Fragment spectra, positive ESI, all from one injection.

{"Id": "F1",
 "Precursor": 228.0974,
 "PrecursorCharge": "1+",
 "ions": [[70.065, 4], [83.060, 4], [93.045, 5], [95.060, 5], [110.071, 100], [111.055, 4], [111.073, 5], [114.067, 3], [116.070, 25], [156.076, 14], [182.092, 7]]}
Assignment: Ion C9H14N3O4+, likely [M+H]+ of C9H13N3O4; structure open. Likely class: Carboxylic acids and derivatives. (p = 0.99). Retention 17 s.
Peaks:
- 182.092 C8H12N3O2+ (loss of CH2O2)
- 156.076 C6H10N3O2+ (loss of C3H4O2)
- 116.070 C5H10NO2+
- 110.071 C5H8N3+
- 95.060 C5H7N2+
- 93.045 C5H5N2+
- 83.060 C4H7N2+
- 70.065 C4H8N+

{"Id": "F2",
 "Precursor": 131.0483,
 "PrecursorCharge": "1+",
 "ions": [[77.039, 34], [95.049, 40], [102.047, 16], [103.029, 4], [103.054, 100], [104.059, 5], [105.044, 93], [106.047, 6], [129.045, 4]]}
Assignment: Composition C9H7O+; not identified further. (p = 1.00). Retention 30 s.
Peaks:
- 103.054 C8H7+ (loss of CO)
- 102.047 C8H6+•
- 77.039 C6H5+ (loss of C3H2O)

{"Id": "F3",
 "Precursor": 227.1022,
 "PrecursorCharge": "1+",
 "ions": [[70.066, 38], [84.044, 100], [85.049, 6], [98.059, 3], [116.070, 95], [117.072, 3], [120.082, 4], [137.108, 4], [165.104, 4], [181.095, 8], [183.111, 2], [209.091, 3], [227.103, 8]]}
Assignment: Neutral formula C10H14N2O4 ([M+H]+); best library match PyroGlu-Pro, SMILES O=C1CCC(C(=O)N2CCCC2C(=O)O)N1. No standard was run, so an isomer is possible. Compound class: Carboxylic acids and derivatives. Retention 34 s.
Peaks:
- 227.103 precursor
- 209.091 C10H13N2O3+ (loss of H2O)
- 181.095 C9H13N2O2+ (loss of CH2O2)
- 116.070 C5H10NO2+
- 84.044 C4H6NO+ (piece *C1CCC(=O)N1)
- 70.066 C4H8N+ pyrrolinium (proline/pyrrolidine immonium)

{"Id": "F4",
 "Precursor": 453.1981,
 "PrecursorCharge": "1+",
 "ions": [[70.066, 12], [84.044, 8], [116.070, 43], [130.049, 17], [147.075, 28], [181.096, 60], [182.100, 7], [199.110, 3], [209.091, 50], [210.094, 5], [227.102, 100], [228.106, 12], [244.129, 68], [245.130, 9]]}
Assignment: Composition C20H29N4O8+; not identified further. (p = 0.93). Retention 37 s.
Peaks:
- 244.129 C10H18N3O4+
- 227.102 C10H15N2O4+
- 209.091 C10H13N2O3+
- 181.096 C9H13N2O2+
- 147.075 C5H11N2O3+
- 130.049 C5H8NO3+
- 116.070 C5H10NO2+
- 84.044 C4H6NO+
- 70.066 C4H8N+

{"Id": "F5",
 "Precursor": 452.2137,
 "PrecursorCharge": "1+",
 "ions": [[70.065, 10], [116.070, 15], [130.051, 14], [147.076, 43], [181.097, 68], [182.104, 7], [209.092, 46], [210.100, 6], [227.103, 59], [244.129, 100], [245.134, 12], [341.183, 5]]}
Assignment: Ion C20H30N5O7+, likely [M+H]+ of C20H29N5O7; structure open. Likely class: Polypeptides. (p = 0.92). Retention 38 s.
Peaks:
- 341.183 C15H25N4O5+
- 244.129 C10H18N3O4+
- 227.103 C10H15N2O4+
- 209.092 C10H13N2O3+
- 181.097 C9H13N2O2+
- 147.076 C5H11N2O3+
- 130.051 C5H8NO3+
- 116.070 C5H10NO2+
- 70.065 C4H8N+
Structure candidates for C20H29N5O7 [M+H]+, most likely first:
- NC(=O)CCC(NC(=O)C1CCCN1C(=O)C1CCCN1C(=O)C1CCC(=O)N1)C(=O)O (in silico): 0.17
- not listed: 0.83

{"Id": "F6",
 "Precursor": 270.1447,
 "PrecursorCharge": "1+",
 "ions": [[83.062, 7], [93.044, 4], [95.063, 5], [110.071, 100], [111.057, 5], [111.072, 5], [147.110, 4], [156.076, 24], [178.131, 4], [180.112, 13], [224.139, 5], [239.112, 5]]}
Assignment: Ion C12H20N3O4+, likely [M+H]+ of C12H19N3O4; structure open. (p = 0.97). Retention 42 s.
Peaks:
- 224.139 C11H18N3O2+ (loss of CH2O2)
- 180.112 C9H14N3O+ (loss of C3H6O3)
- 156.076 C6H10N3O2+
- 110.071 C5H8N3+
- 93.044 C5H5N2+
Structure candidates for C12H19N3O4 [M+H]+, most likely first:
- O=C(CCCCCO)NC(Cc1cnc[nH]1)C(=O)O (in silico): 0.16
- not listed: 0.84

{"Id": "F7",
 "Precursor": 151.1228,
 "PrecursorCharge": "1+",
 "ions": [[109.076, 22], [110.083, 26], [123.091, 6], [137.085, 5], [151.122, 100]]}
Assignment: Ion C9H15N2+, likely [M+H]+ of C9H14N2; structure open. (p = 0.93). Retention 49 s.
Peaks:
- 151.122 precursor
- 123.091 C7H11N2+ (loss of C2H4)
- 109.076 C6H9N2+ (loss of C3H6)

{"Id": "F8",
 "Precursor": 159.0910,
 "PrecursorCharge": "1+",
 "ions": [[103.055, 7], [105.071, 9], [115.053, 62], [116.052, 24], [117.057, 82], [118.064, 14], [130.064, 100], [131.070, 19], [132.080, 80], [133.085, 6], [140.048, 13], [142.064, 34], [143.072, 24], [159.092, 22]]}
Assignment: Ion C10H11N2+, likely [M+H]+ of C10H10N2; structure open. Likely class: Indoles and derivatives. (p = 0.94). Retention 55 s.
Peaks:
- 159.092 precursor
- 143.072 C10H9N+•
- 142.064 C10H8N+ (loss of NH3)
- 132.080 C9H10N+ (loss of HCN)
- 130.064 C9H8N+ (loss of CH3N)
- 118.064 C8H8N+ (loss of C2H3N)
- 117.057 C8H7N+•
- 115.053 C9H7+ (loss of CH4N2)
- 105.071 C8H9+ (loss of C2H2N2)
Structure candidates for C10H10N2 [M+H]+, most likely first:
- 1,2,3,4-tetrahydropyrrolo[2,3-b]indole, c1ccc2c3c([nH]c2c1)NCC3: 0.39
- 3-(aziridin-2-yl)-1H-indole, c1ccc2c(C3CN3)c[nH]c2c1: 0.10
- 2-(1H-indol-3-yl)ethanimine, N=CCc1c[nH]c2ccccc12: 0.06
- not listed: 0.45

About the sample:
Source given for the study: food metagenome
Acquired on: maXis
Material: Cheese_goat_hard
Extract: ethanol-water (19:1)
Setting: solid material, frozen
Method: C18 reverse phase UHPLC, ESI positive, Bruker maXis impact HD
Title: GFOP - Food - Beverage - Data set 1
Keywords: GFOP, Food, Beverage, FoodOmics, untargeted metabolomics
